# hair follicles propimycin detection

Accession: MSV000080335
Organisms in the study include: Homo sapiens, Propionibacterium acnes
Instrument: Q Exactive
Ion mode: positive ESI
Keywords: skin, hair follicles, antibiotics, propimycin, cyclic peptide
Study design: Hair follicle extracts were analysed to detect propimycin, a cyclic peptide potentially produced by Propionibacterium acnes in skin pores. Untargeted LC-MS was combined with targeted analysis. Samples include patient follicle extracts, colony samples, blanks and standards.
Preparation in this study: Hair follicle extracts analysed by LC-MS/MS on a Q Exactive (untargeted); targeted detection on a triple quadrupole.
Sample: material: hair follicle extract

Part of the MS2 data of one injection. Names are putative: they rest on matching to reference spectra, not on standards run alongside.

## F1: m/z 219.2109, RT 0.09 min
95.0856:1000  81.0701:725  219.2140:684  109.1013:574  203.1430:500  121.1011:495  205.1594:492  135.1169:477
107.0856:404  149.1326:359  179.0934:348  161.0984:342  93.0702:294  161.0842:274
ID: Composition C16H27+; not identified further. Estimated probability 1.00.
Peaks: 149.1326 C11H17+ (loss of C5H10); 109.1013 C8H13+; 107.0856 C8H11+; 95.0856 C7H11+; 93.0702 C7H9+; 81.0701 C6H9+

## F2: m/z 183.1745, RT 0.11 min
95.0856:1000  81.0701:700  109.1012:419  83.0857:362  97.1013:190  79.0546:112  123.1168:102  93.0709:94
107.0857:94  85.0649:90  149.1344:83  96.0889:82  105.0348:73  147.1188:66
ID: C12H23O+; most likely C12H22O as [M+H]+. No structure assigned. Estimated probability 0.92.
Peaks: 109.1012 C8H13+ (loss of C4H10O); 97.1013 C7H13+ (loss of C5H10O); 95.0856 C7H11+ (loss of C5H12O); 85.0649 C5H9O+ (loss of C7H14); 83.0857 C6H11+; 81.0701 C6H9+; 79.0546 C6H7+
Ranked candidates for C12H22O [M+H]+: Cyclododecanone, O=C1CCCCCCCCCCC1 0.06; dodec-8-enal, CCCC=CCCCCCCC=O 0.04; not listed 0.90

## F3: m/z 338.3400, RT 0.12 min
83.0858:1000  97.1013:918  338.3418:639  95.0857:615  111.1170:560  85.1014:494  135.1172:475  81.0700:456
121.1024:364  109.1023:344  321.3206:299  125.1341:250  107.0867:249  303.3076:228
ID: Composition C22H44NO+; not identified further. Estimated probability 1.00.
Peaks: 338.3418 C22H44NO+ (precursor); 111.1170 C8H15+; 97.1013 C7H13+; 95.0857 C7H11+; 85.1014 C6H13+; 83.0858 C6H11+; 81.0700 C6H9+

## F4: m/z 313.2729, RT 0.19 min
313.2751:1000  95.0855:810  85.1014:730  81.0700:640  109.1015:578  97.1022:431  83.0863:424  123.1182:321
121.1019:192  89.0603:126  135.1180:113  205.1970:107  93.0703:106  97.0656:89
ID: Composition C19H37O3+; not identified further. Estimated probability 1.00.
Peaks: 313.2751 C19H37O3+ (precursor); 109.1015 C8H13+; 97.1022 C7H13+; 97.0656 C6H9O+; 95.0855 C7H11+; 93.0703 C7H9+; 85.1014 C6H13+; 83.0863 C6H11+; 81.0700 C6H9+

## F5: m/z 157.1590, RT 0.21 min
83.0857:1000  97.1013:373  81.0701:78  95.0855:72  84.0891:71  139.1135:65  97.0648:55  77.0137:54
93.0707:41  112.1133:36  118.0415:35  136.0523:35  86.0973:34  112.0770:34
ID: C10H21O+; most likely C10H20O as [M+H]+. No structure assigned. Estimated probability 0.99.
Peaks: 97.1013 C7H13+ (loss of C3H8O); 95.0855 C7H11+ (loss of C3H10O); 83.0857 C6H11+ (loss of C4H10O); 81.0701 C6H9+ (loss of C4H12O)

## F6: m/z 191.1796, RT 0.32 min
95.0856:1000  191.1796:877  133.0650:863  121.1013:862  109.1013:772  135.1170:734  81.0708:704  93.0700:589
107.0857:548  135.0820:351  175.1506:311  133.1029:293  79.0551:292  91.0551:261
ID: Composition C14H23+; not identified further. Estimated probability 1.00.
Peaks: 191.1796 C14H23+ (precursor); 109.1013 C8H13+ (loss of C6H10); 107.0857 C8H11+ (loss of C6H12); 95.0856 C7H11+ (loss of C7H12); 93.0700 C7H9+ (loss of C7H14); 91.0551 C7H7+; 81.0708 C6H9+; 79.0551 C6H7+

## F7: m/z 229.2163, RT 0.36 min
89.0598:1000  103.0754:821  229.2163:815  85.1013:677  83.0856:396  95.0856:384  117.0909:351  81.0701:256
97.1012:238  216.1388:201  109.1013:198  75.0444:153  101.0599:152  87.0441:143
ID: C14H29O2+; most likely C14H28O2 as [M+H]+. No structure assigned. Estimated probability 0.98.
Peaks: 229.2163 C14H29O2+ (precursor); 117.0909 C6H13O2+; 109.1013 C8H13+; 103.0754 C5H11O2+; 101.0599 C5H9O2+; 97.1012 C7H13+; 95.0856 C7H11+; 87.0441 C4H7O2+; 85.1013 C6H13+; 83.0856 C6H11+; 81.0701 C6H9+; 75.0444 C3H7O2+
Ranked candidates for C14H28O2 [M+H]+: Ethyl dodecanoate, CCCCCCCCCCCC(=O)OCC 0.08; Myristic acid, CCCCCCCCCCCCCC(=O)O 0.07; not listed 0.85

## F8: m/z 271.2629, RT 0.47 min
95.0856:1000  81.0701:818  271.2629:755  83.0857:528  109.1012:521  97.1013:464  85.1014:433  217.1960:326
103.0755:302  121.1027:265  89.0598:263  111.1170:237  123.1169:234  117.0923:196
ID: C17H35O2+; most likely C17H34O2 as [M+H]+. No structure assigned. Class: Fatty Acyls. Estimated probability 0.97.
Peaks: 271.2629 C17H35O2+ (precursor); 111.1170 C8H15+; 109.1012 C8H13+; 103.0755 C5H11O2+; 97.1013 C7H13+; 95.0856 C7H11+; 85.1014 C6H13+; 83.0857 C6H11+; 81.0701 C6H9+

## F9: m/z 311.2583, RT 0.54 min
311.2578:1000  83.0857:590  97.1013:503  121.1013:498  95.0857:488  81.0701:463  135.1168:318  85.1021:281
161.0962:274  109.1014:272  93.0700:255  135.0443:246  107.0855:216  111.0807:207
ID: Composition C19H35O3+; not identified further. May be an in-source fragment. Estimated probability 1.00.
Peaks: 311.2578 C19H35O3+ (precursor); 161.0962 C11H13O+; 111.0807 C7H11O+; 109.1014 C8H13+; 107.0855 C8H11+; 97.1013 C7H13+; 95.0857 C7H11+; 93.0700 C7H9+; 85.1021 C6H13+; 83.0857 C6H11+; 81.0701 C6H9+

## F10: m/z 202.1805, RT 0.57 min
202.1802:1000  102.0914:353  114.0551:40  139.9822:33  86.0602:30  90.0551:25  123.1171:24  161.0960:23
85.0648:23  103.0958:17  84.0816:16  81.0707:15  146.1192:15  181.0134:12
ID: Tentative: 4-Hydroxy-1-(2-hydroxyethyl)-2,2,6,6-tetramethylpiperidine (C11H23NO2, [M+H]+), CC1(C)CC(O)CC(C)(C)N1CCO, or a close isomer.
Peaks: 202.1802 C11H24NO2+ (precursor); 102.0914 C5H12NO+; 85.0648 C5H9O+; 84.0816 C5H10N+; 81.0707 C6H9+

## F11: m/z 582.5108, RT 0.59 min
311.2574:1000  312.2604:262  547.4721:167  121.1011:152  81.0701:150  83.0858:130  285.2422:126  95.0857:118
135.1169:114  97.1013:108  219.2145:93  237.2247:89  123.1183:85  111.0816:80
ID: Level 3: DG 16:1_16:1 | C35H64O5 | [M+NH4]+.
Peaks: 547.4721 C35H63O4+ (loss of H2O + NH3); 311.2574 C19H35O3+; 285.2422 C17H33O3+; 97.1013 C7H13+; 95.0857 C7H11+; 83.0858 C6H11+; 81.0701 C6H9+

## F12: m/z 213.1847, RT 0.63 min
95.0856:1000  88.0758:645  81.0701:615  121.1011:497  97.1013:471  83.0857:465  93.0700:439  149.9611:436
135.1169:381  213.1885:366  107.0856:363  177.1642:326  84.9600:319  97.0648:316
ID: C13H25O2+; most likely C13H24O2 as [M+H]+. No structure assigned. Estimated probability 0.93.
Peaks: 177.1642 C13H21+ (loss of 2 H2O); 107.0856 C8H11+; 97.1013 C7H13+; 97.0648 C6H9O+; 95.0856 C7H11+; 93.0700 C7H9+; 83.0857 C6H11+; 81.0701 C6H9+

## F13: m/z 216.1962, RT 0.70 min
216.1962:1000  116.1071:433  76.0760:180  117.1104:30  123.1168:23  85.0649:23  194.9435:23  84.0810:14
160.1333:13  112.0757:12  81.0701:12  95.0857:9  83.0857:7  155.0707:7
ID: C12H26NO2+; most likely C12H25NO2 as [M+H]+. No structure assigned. Estimated probability 0.98.
Peaks: 216.1962 C12H26NO2+ (precursor); 116.1071 C6H14NO+; 85.0649 C5H9O+; 76.0760 C3H10NO+
Ranked candidates for C12H25NO2 [M+H]+: 1-(2-hydroxypropyl)-2,2,6,6-tetramethylpiperidin-4-ol, CC(O)CN1C(C)(C)CC(O)CC1(C)C 0.30; 1-(3-hydroxypropyl)-2,2,6,6-tetramethylpiperidin-4-ol, CC1(C)CC(O)CC(C)(C)N1CCCO (in silico) 0.08; 1-(2-methoxyethyl)-2,2,6,6-tetramethylpiperidin-4-ol, COCCN1C(C)(C)CC(O)CC1(C)C 0.04; not listed 0.58

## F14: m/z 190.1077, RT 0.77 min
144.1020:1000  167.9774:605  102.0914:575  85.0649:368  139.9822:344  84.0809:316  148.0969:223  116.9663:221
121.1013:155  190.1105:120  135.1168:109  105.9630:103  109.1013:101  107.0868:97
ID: Composition C8H16NO4+; not identified further. Estimated probability 0.98.
Peaks: 148.0969 C6H14NO3+ (loss of C2H2O); 144.1020 C7H14NO2+ (loss of CH2O2); 102.0914 C5H12NO+ (loss of C3H4O3); 85.0649 C5H9O+; 84.0809 C5H10N+

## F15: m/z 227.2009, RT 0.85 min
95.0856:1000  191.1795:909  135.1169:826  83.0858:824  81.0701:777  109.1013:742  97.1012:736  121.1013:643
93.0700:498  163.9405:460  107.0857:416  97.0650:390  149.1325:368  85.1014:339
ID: C14H27O2+; most likely C14H26O2 as [M+H]+. No structure assigned. Estimated probability 0.94.
Peaks: 191.1795 C14H23+ (loss of 2 H2O); 149.1325 C11H17+ (loss of C3H10O2); 109.1013 C8H13+; 107.0857 C8H11+; 97.1012 C7H13+; 97.0650 C6H9O+; 95.0856 C7H11+; 93.0700 C7H9+; 85.1014 C6H13+; 83.0858 C6H11+; 81.0701 C6H9+
Ranked candidates: delta-Tetradecalactone, CCCCCCCCCC1CCCC(=O)O1 as [M+H]+ 0.22; gamma-Tetradecalactone, CCCCCCCCCCC1CCC(=O)O1 as [M+H]+ 0.07; hydroxytetradecanoate, CCCCCCCCCCCC(O)CC(=O)O as [M+H-H2O]+ 0.06; not listed 0.65

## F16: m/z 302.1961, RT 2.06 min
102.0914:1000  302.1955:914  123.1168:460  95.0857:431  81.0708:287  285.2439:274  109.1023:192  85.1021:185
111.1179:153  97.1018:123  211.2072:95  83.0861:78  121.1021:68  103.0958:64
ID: Composition C15H28NO5+; not identified further. Estimated probability 0.90.
Peaks: 302.1955 C15H28NO5+ (precursor); 102.0914 C5H12NO+; 97.1018 C7H13+; 95.0857 C7H11+; 85.1021 C6H13+; 83.0861 C6H11+; 81.0708 C6H9+

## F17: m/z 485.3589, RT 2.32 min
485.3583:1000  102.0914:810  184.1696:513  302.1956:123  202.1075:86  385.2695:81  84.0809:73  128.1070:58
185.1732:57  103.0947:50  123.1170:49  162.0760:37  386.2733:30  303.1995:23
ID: C26H49N2O6+; most likely C26H48N2O6 as [M+H]+. No structure assigned. Estimated probability 0.97.
Peaks: 485.3583 C26H49N2O6+ (precursor); 385.2695 C20H37N2O5+; 302.1956 C15H28NO5+; 202.1075 C9H16NO4+; 184.1696 C11H22NO+; 162.0760 C6H12NO4+; 128.1070 C7H14NO+; 102.0914 C5H12NO+; 84.0809 C5H10N+
Ranked candidates for C26H48N2O6 [M+H]+: CC1(C)CC(OC(=O)CCC(=O)OC2CC(C)(C)N(CCO)C(C)(C)C2)CC(C)(C)N1CCO 0.49; CCON1C(C)(C)CC(OC(=O)CCC(=O)OC2CC(C)(C)N(OCC)C(C)(C)C2)CC1(C)C 0.05; not listed 0.46

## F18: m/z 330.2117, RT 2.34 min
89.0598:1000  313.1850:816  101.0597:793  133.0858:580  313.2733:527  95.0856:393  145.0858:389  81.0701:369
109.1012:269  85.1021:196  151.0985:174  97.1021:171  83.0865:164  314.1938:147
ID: C13H32NO8+; most likely C13H28O8 as [M+NH4]+. No structure assigned. Estimated probability 0.98.
Peaks: 313.1850 C13H29O8+ (loss of NH3); 151.0985 C9H13NO+•; 145.0858 C7H13O3+; 133.0858 C6H13O3+; 109.1012 C8H13+; 101.0597 C5H9O2+; 97.1021 C7H13+; 95.0856 C7H11+; 89.0598 C4H9O2+; 85.1021 C6H13+; 83.0865 C6H11+; 81.0701 C6H9+
Ranked candidates for C13H28O8 [M+NH4]+: OCCOCCOCCOCC(O)COCCOCCO (in silico) 0.15; pentaerythritol ethoxylate (3/4 EO/OH), OCCOCC(COCCO)(COCCO)COCCO 0.04; not listed 0.81

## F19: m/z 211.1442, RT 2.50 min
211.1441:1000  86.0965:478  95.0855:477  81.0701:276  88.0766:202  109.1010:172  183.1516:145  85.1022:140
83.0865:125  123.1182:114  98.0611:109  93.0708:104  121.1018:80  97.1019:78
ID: Composition C11H19N2O2+; not identified further. Estimated probability 0.99.
Peaks: 211.1441 C11H19N2O2+ (precursor); 109.1010 C8H13+; 97.1019 C7H13+; 95.0855 C7H11+; 93.0708 C7H9+; 88.0766 C4H10NO+; 86.0965 C5H12N+; 85.1022 C6H13+; 83.0865 C6H11+; 81.0701 C6H9+

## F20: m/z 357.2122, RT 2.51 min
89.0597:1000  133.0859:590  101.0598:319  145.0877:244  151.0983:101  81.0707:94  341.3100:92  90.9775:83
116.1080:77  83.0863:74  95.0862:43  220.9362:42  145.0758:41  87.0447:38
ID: C15H33O9+; most likely C15H32O9 as [M+H]+. No structure assigned. Class: Glycerolipids. Estimated probability 0.96.
Peaks: 133.0859 C6H13O3+; 101.0598 C5H9O2+; 95.0862 C7H11+; 89.0597 C4H9O2+; 83.0863 C6H11+; 81.0707 C6H9+
Ranked candidates for C15H32O9 [M+H]+: 1,3-bis[2-[2-(2-hydroxyethoxy)ethoxy]ethoxy]propan-2-ol, OCCOCCOCCOCC(O)COCCOCCOCCO 0.10; OCCOCCOCCOCCOCC(O)COCCOCCO (in silico) 0.07; not listed 0.83

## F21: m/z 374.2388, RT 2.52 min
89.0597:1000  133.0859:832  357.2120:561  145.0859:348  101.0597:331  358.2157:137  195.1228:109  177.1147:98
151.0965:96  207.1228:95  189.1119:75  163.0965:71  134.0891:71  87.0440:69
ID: C15H36NO9+; most likely C15H32O9 as [M+NH4]+. No structure assigned. Estimated probability 1.00.
Peaks: 357.2120 C15H33O9+ (loss of NH3); 195.1228 C8H19O5+; 189.1119 C9H17O4+; 163.0965 C7H15O4+; 151.0965 C6H15O4+; 145.0859 C7H13O3+; 133.0859 C6H13O3+; 101.0597 C5H9O2+; 89.0597 C4H9O2+; 87.0440 C4H7O2+
Ranked candidates for C15H32O9 [M+NH4]+: 1,3-bis[2-[2-(2-hydroxyethoxy)ethoxy]ethoxy]propan-2-ol, OCCOCCOCCOCC(O)COCCOCCOCCO 0.10; OCCOCCOCCOCCOCC(O)COCCOCCO (in silico) 0.05; not listed 0.85

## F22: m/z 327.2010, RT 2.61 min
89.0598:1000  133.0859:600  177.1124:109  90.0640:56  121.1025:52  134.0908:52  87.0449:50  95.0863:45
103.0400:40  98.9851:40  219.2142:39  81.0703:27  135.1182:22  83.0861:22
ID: [M+H]+ of C14H30O8: heptaethylene glycol, OCCOCCOCCOCCOCCOCCOCCO. Estimated probability 0.97.
Peaks: 177.1124 C8H17O4+ (piece *CCOCCOCCOCCO); 133.0859 C6H13O3+ (piece *CCOCCOCCO); 95.0863 C7H11+; 89.0598 C4H9O2+ (piece *CCOCCO); 87.0449 C4H7O2+
Ranked candidates for C14H30O8 [M+H]+: heptaethylene glycol, OCCOCCOCCOCCOCCOCCOCCO 0.97; not listed 0.03

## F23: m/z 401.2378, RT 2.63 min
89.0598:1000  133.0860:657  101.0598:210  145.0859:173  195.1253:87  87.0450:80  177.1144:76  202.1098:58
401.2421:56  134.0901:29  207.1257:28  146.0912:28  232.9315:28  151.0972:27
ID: C17H37O10+; most likely C17H36O10 as [M+H]+. No structure assigned. Estimated probability 0.98.
Peaks: 401.2421 C17H37O10+ (precursor); 145.0859 C7H13O3+; 133.0860 C6H13O3+; 101.0598 C5H9O2+; 89.0598 C4H9O2+; 87.0450 C4H7O2+
Ranked candidates for C17H36O10 [M+H]+: OCCOCCOCCOCCOCC(O)COCCOCCOCCO (in silico) 0.08; OCCOCCOCCOCCOCC(CO)OCCOCCOCCO (in silico) 0.03; not listed 0.89

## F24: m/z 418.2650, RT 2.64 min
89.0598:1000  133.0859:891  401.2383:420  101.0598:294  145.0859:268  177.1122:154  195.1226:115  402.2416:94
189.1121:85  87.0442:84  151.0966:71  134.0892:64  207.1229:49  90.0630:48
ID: C17H40NO10+; most likely C17H36O10 as [M+NH4]+. No structure assigned. Estimated probability 1.00.
Peaks: 401.2383 C17H37O10+ (loss of NH3); 207.1229 C9H19O5+; 195.1226 C8H19O5+; 189.1121 C9H17O4+; 177.1122 C8H17O4+; 151.0966 C6H15O4+; 145.0859 C7H13O3+; 133.0859 C6H13O3+; 101.0598 C5H9O2+; 89.0598 C4H9O2+; 87.0442 C4H7O2+
Ranked candidates for C17H36O10 [M+NH4]+: OCCOCCOCCOCCOCCOCC(O)COCCOCCO (in silico) 0.08; OCCOCCOCCOCCOCC(O)COCCOCCOCCO (in silico) 0.07; not listed 0.85

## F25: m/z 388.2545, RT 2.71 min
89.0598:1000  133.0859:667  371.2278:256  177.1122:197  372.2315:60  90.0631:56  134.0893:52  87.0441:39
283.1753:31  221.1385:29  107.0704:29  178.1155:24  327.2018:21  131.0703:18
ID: [M+NH4]+ of C16H34O9: Octaethylene glycol, OCCOCCOCCOCCOCCOCCOCCOCCO. Class: Organooxygen compounds. Estimated probability 0.90.
Peaks: 371.2278 C16H35O9+ (loss of NH3); 177.1122 C8H17O4+ (piece *CCOCCOCCOCCO); 133.0859 C6H13O3+ (piece *CCOCCOCCO); 89.0598 C4H9O2+ (piece *CCOCCO)
Ranked candidates for C16H34O9 [M+NH4]+: Octaethylene glycol, OCCOCCOCCOCCOCCOCCOCCOCCO 0.90; not listed 0.10

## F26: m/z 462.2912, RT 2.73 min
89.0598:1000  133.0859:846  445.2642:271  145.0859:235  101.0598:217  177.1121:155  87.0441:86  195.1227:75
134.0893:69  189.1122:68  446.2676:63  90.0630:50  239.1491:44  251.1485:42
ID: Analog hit: undecaethylene glycol | OCCOCCOCCOCCOCCOCCOCCOCCOCCOCCOCCO | [M+NH4]+ | delta -58.0419 | -C3H6O. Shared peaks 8, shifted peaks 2. That gives C19H40O11 ([M+NH4]+). Treat the relationship as a lead only.
Peaks: 445.2642 C19H41O11+ (loss of NH3); 177.1121 C8H17O4+; 133.0859 C6H13O3+; 89.0598 C4H9O2+; 87.0441 C4H7O2+

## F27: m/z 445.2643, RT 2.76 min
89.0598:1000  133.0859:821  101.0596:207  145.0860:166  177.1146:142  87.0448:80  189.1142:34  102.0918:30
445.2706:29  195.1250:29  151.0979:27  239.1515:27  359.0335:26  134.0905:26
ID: C19H41O11+; most likely C19H40O11 as [M+H]+. No structure assigned. Estimated probability 0.98.
Peaks: 145.0860 C7H13O3+; 133.0859 C6H13O3+; 101.0596 C5H9O2+; 89.0598 C4H9O2+; 87.0448 C4H7O2+

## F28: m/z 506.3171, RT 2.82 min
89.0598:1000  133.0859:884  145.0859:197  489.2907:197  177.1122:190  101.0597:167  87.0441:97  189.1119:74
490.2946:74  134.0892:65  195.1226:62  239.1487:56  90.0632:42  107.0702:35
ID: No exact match. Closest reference: undecaethylene glycol, OCCOCCOCCOCCOCCOCCOCCOCCOCCOCCOCCO ([M+NH4]+ 520.3328), shifted by -14.0157 (-CH2). 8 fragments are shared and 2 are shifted. Formula C21H44O12, [M+NH4]+. The link is tentative.
Peaks: 489.2907 C21H45O12+ (loss of NH3); 177.1122 C8H17O4+; 133.0859 C6H13O3+; 89.0598 C4H9O2+; 87.0441 C4H7O2+

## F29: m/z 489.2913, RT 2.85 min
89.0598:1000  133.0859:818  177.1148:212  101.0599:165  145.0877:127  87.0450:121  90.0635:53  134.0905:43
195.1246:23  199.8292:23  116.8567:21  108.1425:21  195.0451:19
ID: Composition C21H45O12+; not identified further. Estimated probability 0.97.
Peaks: 133.0859 C6H13O3+; 101.0599 C5H9O2+; 89.0598 C4H9O2+; 87.0450 C4H7O2+

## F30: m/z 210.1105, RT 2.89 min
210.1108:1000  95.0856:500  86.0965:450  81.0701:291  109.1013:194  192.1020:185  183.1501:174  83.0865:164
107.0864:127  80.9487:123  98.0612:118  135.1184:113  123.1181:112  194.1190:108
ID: C9H17NNaO3+; most likely C9H17NO3 as [M+Na]+. No structure assigned. This ion alone may not settle the call. Estimated probability 0.91.
Peaks: 210.1108 C9H17NNaO3+ (precursor); 109.1013 C8H13+; 107.0864 C8H11+; 95.0856 C7H11+; 86.0965 C5H12N+; 83.0865 C6H11+; 81.0701 C6H9+

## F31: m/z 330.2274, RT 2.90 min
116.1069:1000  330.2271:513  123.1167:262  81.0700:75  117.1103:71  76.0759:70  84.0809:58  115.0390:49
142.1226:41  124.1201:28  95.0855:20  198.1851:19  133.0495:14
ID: C17H32NO5+; most likely C17H31NO5 as [M+H]+. No structure assigned. Estimated probability 0.97.
Peaks: 330.2271 C17H32NO5+ (precursor); 142.1226 C8H16NO+; 116.1069 C6H14NO+; 115.0390 C5H7O3+; 84.0809 C5H10N+; 81.0700 C6H9+; 76.0759 C3H10NO+
Ranked candidates for C17H31NO5 [M+H]+: COCCN1C(C)(C)CC(OC(=O)CCCC(=O)O)CC1(C)C (in silico) 0.09; COCCN1C(C)(C)CC(OC(=O)CCC(=O)OC)CC1(C)C (in silico) 0.06; not listed 0.85

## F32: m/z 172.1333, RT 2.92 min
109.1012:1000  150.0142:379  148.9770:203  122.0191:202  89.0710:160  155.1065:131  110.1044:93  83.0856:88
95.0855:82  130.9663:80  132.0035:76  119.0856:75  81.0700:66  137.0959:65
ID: C9H18NO2+; most likely C9H14O2 as [M+NH4]+. No structure assigned. Estimated probability 0.95.
Peaks: 155.1065 C9H15O2+ (loss of NH3); 137.0959 C9H13O+ (loss of H2O + NH3); 119.0856 C9H11+ (loss of 2 H2O + NH3); 109.1012 C8H13+ (loss of CH5NO2); 95.0855 C7H11+ (loss of C2H7NO2); 83.0856 C6H11+ (loss of C3H7NO2); 81.0700 C6H9+ (loss of C3H9NO2)

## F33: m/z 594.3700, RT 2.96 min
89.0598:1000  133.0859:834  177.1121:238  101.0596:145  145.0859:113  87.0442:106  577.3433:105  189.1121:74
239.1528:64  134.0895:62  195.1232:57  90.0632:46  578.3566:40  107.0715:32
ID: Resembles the [M+NH4]+ spectrum of dodecaethylene glycol (OCCOCCOCCOCCOCCOCCOCCOCCOCCOCCOCCOCCO, m/z 564.3590); the precursor differs by +CH2O. (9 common, 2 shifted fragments) Ion C25H56NO14+, neutral C25H52O14. The formula is firmer than the structure.
Peaks: 577.3433 C25H53O14+ (loss of NH3); 177.1121 C8H17O4+; 133.0859 C6H13O3+; 89.0598 C4H9O2+; 87.0442 C4H7O2+
